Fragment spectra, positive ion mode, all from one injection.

{"title": "S1", "parent_mz": 591.3135, "z": "1+", "ions": [[109.1036, 79], [113.0446, 32], [147.1157, 59], [149.1353, 88], [161.1351, 61], [163.0031, 128], [181.0178, 41], [184.0716, 76], [188.1472, 35], [189.1657, 57], [199.0218, 909, "C6H8NaO6+"], [199.1547, 34], [200.0256, 39], [201.1285, 41, "C14H17O+"], [201.1715, 89], [203.1797, 66, "C15H23+"], [215.1787, 62, "C16H23+"], [217.0324, 537, "C6H10NaO7+"], [255.2107, 35], [269.2181, 33], [320.1541, 32], [357.2741, 82], [381.3120, 64, "C25H42NaO+"], [397.2393, 41], [397.2989, 88], [399.2943, 45], [415.2810, 1000, "C24H40NaO4+"], [416.2850, 432], [433.2939, 245], [434.2995, 72], [449.2604, 58], [457.3002, 40], [463.2184, 46], [573.2864, 46], [589.3314, 53], [591.3114, 717, "C30H48NaO10+ (precursor)"]]}
Call: Ion C30H48NaO10+, likely [M+Na]+ of C30H48O10; structure open. Likely class: Steroids and steroid derivatives. Estimated probability 0.89. RT = 5.0 min.
Candidates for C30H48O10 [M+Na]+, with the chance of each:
chenodeoxycholoyl-24-O-(beta-glucuronate), CC(CCC(=O)OC1OC(C(=O)O)C(O)C(O)C1O)C1CCC2C3C(O)CC4CC(O)CCC4(C)C3CCC12C 0.18
hyodeoxycholate 6-O-(beta-glucuronate), CC(CCC(=O)O)C1CCC2C3CC(OC4OC(C(=O)O)C(O)C(O)C4O)C4CC(O)CCC4(C)C3CCC12C 0.10
CC(CCC(=O)O)C1CCC2C3C(O)CC4CC(OC5OC(C(=O)O)C(O)C(O)C5O)CCC4(C)C3CCC12C 0.07
deoxycholoyl-24-O-(beta-glucuronate), CC(CCC(=O)OC1OC(C(=O)O)C(O)C(O)C1O)C1CCC2C3CCC4CC(O)CCC4(C)C3CC(O)C12C 0.07
not listed 0.58

{"title": "S2", "parent_mz": 692.3304, "z": "1+", "ions": [[126.0224, 651, "C2H8NO3S+"], [128.0168, 30], [147.1180, 34], [159.1181, 106], [161.1328, 91, "C12H17+"], [173.1330, 36], [175.1497, 31], [185.1326, 38], [199.1487, 54, "C15H19+"], [208.0641, 107, "C7H14NO4S+"], [213.1620, 44], [227.1439, 31], [300.1273, 32], [314.1433, 35], [319.2410, 145, "C24H31+"], [320.2429, 34], [337.2518, 431, "C24H33O+"], [338.2550, 118], [355.2621, 482, "C24H35O2+"], [356.2666, 118], [462.2657, 702], [463.2693, 211], [464.2685, 59], [480.2751, 1000, "C29H38NO5+"], [481.2797, 308], [482.2798, 92], [498.2868, 89]]}
Call: Ion C32H54NO13S+, likely [M+H]+ of C32H53NO13S; structure open. Likely class: Steroids and steroid derivatives. Estimated probability 0.93. RT = 3.8 min

{"title": "S3", "parent_mz": 529.3492, "z": "1+", "ions": [[184.0710, 130], [185.0748, 44], [341.3021, 58], [439.3114, 69], [440.3174, 51], [457.2266, 50], [457.3308, 953], [458.3301, 275], [459.3248, 50], [467.3392, 30], [475.3442, 95, "C29H47O5+ loss of CH3NaO"], [476.3459, 32], [511.3481, 41], [529.3509, 1000, "C30H50NaO6+ (precursor)"]]}
Call: Composition C30H50NaO6+; not identified further. Another ion of the same compound would help confirm this. Estimated probability 0.96. RT = 6.8 min

{"title": "S4", "parent_mz": 507.3654, "z": "1+", "ions": [[95.0867, 177], [107.0863, 221, "C8H11+"], [109.1036, 187], [121.0986, 120], [123.1182, 111], [133.1018, 318, "C10H13+"], [135.1159, 264], [137.1317, 112, "C10H17+"], [147.1175, 280, "C11H15+"], [149.1341, 263], [159.1182, 210], [161.1315, 414], [163.1493, 211], [173.1319, 146, "C13H17+"], [175.1473, 345, "C13H19+"], [184.0760, 128], [187.1487, 194, "C14H19+"], [189.1624, 343], [201.1630, 528, "C15H21+"], [202.1682, 126], [203.1794, 428, "C15H23+"], [215.1791, 801, "C16H23+"], [216.1841, 150], [217.1967, 165], [229.1935, 252], [243.2103, 264, "C18H27+"], [255.2077, 175], [257.2201, 173], [309.2025, 141], [361.2368, 231, "C22H33O4+"], [363.3076, 114], [381.3131, 739], [382.3155, 215], [389.2676, 113, "C24H37O4+"], [471.3445, 1000, "C30H47O4+ loss of 2 H2O"], [472.3454, 340]]}
Call: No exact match. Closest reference: 5beta-Cholestane-3alpha,7alpha,26-triol, CC(CO)CCCC(C)C1CCC2C3C(O)CC4CC(O)CCC4(C)C3CCC12C ([M+H]+ 421.3676), shifted by +86.0004 (+C3H2O3). Likely C30H50O6, observed as [M+H]+. The scaffold is a hypothesis. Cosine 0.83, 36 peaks. RT = 6.8 min

{"title": "S5", "parent_mz": 595.3828, "z": "1+", "ions": [[109.1025, 158], [133.1029, 138], [135.1157, 129], [141.0191, 622, "C6H5O4+"], [147.1163, 100, "C11H15+"], [149.1323, 230, "C11H17+"], [159.1168, 125, "C12H15+"], [161.1335, 156, "C12H17+"], [163.1470, 167], [175.1471, 182], [184.0753, 170], [187.1479, 121, "C14H19+"], [189.1611, 220], [195.1758, 91], [201.1652, 212], [203.1820, 334], [207.1746, 140, "C14H23O+"], [213.1608, 111], [215.1789, 229, "C16H23+"], [227.1840, 96], [229.1882, 94], [241.1908, 102], [255.2105, 338, "C19H27+"], [257.2291, 187], [273.2252, 109], [283.2426, 208, "C21H31+"], [285.2612, 90], [301.2543, 97, "C21H33O+"], [365.3184, 215, "C27H41+"], [367.2984, 120, "C26H39O+"], [367.3323, 224], [381.3157, 183, "C27H41O+"], [383.3307, 1000, "C27H43O+"], [384.3319, 339], [385.3118, 148, "C26H41O2+"], [399.3284, 129, "C27H43O2+"]]}
Call: Composition C33H55O9+; not identified further. Likely class: Steroids and steroid derivatives. Estimated probability 0.92. RT = 5.2 min

{"title": "S6", "parent_mz": 676.3375, "z": "1+", "ions": [[126.0223, 92], [161.1333, 35, "C12H17+"], [175.1488, 45, "C13H19+"], [189.1645, 31, "C14H21+"], [201.1636, 108, "C15H21+"], [208.0635, 91], [215.1785, 78, "C16H23+"], [302.1420, 34, "C14H24NO4S+"], [321.2548, 44], [339.2665, 154, "C24H35O+"], [340.2711, 34], [464.2815, 1000], [465.2849, 300], [466.2824, 84]]}
Call: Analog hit: 23-carboxy-7-hydroxy-24-norcholan-3-yl b-D-glucopyranosiduronic acid | CC(CCC(=O)O)C1CCC2C3C(O)CC4CC(OC5OC(C(=O)O)C(O)C(O)C5O)CCC4(C)C3CCC12C | [M+H]+ | delta +107.0041 | +C2H5NO2S. So [M+H]+ of C32H53NO12S. Likely change: taurine added as an amide. Treat the relationship as a lead only. RT = 4.2 min

{"title": "S7", "parent_mz": 599.3799, "z": "1+", "ions": [[109.1019, 101, "C8H13+"], [121.1015, 86, "C9H13+"], [129.0906, 105, "C7H13O2+"], [133.1001, 87], [135.1176, 134, "C10H15+"], [141.0185, 357, "C6H5O4+"], [147.1164, 141, "C11H15+"], [149.1311, 162], [159.1176, 79, "C12H15+"], [161.1332, 218, "C12H17+"], [163.1480, 277, "C12H19+"], [175.1490, 207, "C13H19+"], [177.1645, 64, "C13H21+"], [187.1502, 110], [189.1638, 260, "C14H21+"], [201.1630, 302, "C15H21+"], [203.1795, 230, "C15H23+"], [205.1604, 64], [213.1654, 70], [215.1792, 471, "C16H23+"], [216.1821, 84], [227.1826, 67], [229.1976, 167], [241.1974, 129], [243.2093, 138], [255.2096, 177, "C19H27+"], [257.2263, 207, "C19H29+"], [269.2284, 74], [283.2408, 170, "C21H31+"], [325.2885, 102, "C24H37+"], [351.3024, 388], [352.3075, 130], [369.3145, 536, "C26H41O+"], [370.3157, 183], [387.3244, 1000, "C26H43O2+"], [388.3269, 211]]}
Call: Ion C32H55O10+, likely [M+H]+ of C32H54O10; structure open. Likely class: Steroids and steroid derivatives. Estimated probability 0.78. RT = 4.9 min

{"title": "S8", "parent_mz": 345.2169, "z": "1+", "ions": [[144.0360, 34], [146.0594, 264, "C9H8NO+"], [147.0558, 198, "C8H7N2O+"], [148.0607, 59], [160.0658, 92], [161.0701, 66, "C9H9N2O+"], [162.0556, 75, "C9H8NO2+"], [170.0573, 42], [172.0390, 78, "C10H6NO2+"], [172.0679, 34], [173.0708, 232, "C10H9N2O+"], [174.0711, 59], [184.0759, 116, "C12H10NO+"], [185.0785, 63], [186.0829, 57], [187.0850, 147], [190.0580, 36], [199.0919, 55], [202.0515, 46], [205.0664, 59], [206.0675, 183, "C10H10N2O3+•"], [207.0649, 47], [215.0640, 38], [215.0838, 41], [216.0652, 98, "C12H10NO3+"], [217.0678, 42], [219.0769, 243, "C11H11N2O3+"], [220.0767, 41], [282.1853, 35], [284.1981, 231], [285.1962, 1000, "C18H25N2O+ loss of C2H4O2"], [286.1984, 121], [299.2146, 43], [300.1996, 31], [301.2102, 31], [345.2190, 315, "C20H29N2O3+ (precursor)"]]}
Call: Ion C20H29N2O3+, likely [M+H]+ of C20H28N2O3; structure open. Estimated probability 0.83. RT = 5.0 min

{"title": "S9", "parent_mz": 274.2728, "z": "1+", "ions": [[102.0569, 14], [102.0906, 42], [106.0859, 59], [107.0785, 15], [108.0555, 10], [115.0531, 11], [134.9975, 10], [161.1335, 10], [167.1433, 13], [173.1322, 16], [175.0529, 9], [184.0784, 23], [186.0419, 10], [190.0593, 9], [210.9765, 8], [212.2319, 14], [227.1757, 8], [230.2485, 45, "C14H32NO+ loss of C2H4O"], [242.0108, 14], [256.2622, 273, "C16H34NO+ loss of H2O"], [257.2670, 38], [272.1988, 11], [272.2334, 16], [274.2723, 1000, "C16H36NO2+ (precursor)"]]}
Call: Composition C16H36NO2+; not identified further. Likely class: Fatty Acyls. Estimated probability 1.00. RT = 4.8 min

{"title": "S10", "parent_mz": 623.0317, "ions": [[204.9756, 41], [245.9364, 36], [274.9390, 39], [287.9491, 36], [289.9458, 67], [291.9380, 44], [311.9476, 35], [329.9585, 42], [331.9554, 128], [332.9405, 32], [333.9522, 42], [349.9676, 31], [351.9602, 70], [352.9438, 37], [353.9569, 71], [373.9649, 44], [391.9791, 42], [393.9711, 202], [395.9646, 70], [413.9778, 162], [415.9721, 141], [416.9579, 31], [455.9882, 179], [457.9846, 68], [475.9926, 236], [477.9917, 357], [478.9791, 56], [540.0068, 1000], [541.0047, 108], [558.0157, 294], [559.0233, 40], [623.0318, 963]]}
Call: Unknown. RT = 4.8 min

{"title": "S11", "parent_mz": 308.1848, "z": "1+", "ions": [[100.0387, 129, "C4H6NO2+"], [105.0694, 40, "C8H9+"], [121.0650, 1000, "C8H9O+"], [122.0695, 99], [135.0804, 298, "C9H11O+"], [136.0826, 44], [149.0955, 187, "C10H13O+"], [191.1442, 46, "C13H19O+"], [279.0739, 73], [290.1725, 31]]}
Call: Ion C17H26NO4+, likely [M+H]+ of C17H25NO4; structure open. Estimated probability 0.99. RT = 4.6 min

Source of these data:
Source given for the study: animalia
Acquired on: maXis
Preparation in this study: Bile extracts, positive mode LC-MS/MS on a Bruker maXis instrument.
Material: bile
Method: positive mode LC-MS/MS, maXis
Project: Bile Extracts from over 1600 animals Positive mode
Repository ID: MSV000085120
